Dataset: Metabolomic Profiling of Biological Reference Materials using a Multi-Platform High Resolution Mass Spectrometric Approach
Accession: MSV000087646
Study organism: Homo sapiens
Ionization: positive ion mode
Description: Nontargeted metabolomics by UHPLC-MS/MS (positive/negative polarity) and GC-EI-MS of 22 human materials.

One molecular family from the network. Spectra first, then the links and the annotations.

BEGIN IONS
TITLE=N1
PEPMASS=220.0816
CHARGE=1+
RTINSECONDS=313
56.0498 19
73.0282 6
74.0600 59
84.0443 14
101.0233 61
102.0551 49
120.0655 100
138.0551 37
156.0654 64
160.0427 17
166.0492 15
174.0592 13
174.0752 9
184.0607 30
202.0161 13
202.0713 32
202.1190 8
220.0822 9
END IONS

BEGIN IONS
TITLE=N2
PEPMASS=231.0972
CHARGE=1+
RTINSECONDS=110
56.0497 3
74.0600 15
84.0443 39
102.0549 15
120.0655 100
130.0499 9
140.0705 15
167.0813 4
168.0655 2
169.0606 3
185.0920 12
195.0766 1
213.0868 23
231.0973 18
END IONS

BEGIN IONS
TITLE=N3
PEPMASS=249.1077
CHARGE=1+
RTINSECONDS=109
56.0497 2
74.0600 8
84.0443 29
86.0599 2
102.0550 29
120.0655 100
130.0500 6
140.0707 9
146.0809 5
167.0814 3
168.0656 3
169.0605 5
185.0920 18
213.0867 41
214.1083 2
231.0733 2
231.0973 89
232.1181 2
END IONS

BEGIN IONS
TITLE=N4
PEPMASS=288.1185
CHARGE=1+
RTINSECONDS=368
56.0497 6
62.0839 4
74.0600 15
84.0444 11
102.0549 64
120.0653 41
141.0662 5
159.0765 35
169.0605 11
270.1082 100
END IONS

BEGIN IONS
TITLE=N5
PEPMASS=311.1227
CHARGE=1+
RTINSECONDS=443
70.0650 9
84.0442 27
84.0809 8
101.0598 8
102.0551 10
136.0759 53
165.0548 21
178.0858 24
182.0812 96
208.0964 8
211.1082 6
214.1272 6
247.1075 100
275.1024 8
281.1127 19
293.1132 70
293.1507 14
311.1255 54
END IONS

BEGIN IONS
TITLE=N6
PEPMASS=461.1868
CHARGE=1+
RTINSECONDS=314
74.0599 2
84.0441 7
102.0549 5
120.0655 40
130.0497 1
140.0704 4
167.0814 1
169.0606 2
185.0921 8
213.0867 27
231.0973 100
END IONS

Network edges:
N3 to N6: +212.0791, +C9H12N2O4
N2 to N3: +18.0104, +H2O
N1 to N3: +29.0261, +CH3N
N3 to N4: +39.0108, +C2HN
N3 to N5: +62.0151, +C5H2

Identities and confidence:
N3: Level 2: Glu-Thr | C9H16N2O6 | [M+H]+ | CC(O)C(N=C(O)C(N)CCC(=O)O)C(=O)O. Compound class: Organic acids and derivatives / Carboxylic acids and derivatives.
N6: The ion is C18H29N4O10+. Likely class: Carboxylic acids and derivatives. Estimated probability 0.97.
N2: The ion is C9H15N2O5+. Likely class: Carboxylic acids and derivatives. May be an in-source fragment of N3.
N1: Likely formula C8H13NO6 ([M+H]+, ion C8H14NO6+). Estimated probability 0.99.
N4: The ion is C11H18N3O6+.
N5: Level 3: C14H18N2O6 | [M+H]+ | alpha-Glutamyl-Tyrosine or isomer | NC(CCC(=O)O)C(O)=NC(Cc1ccc(O)cc1)C(=O)O. Compound class: Organic acids and derivatives / Carboxylic acids and derivatives.
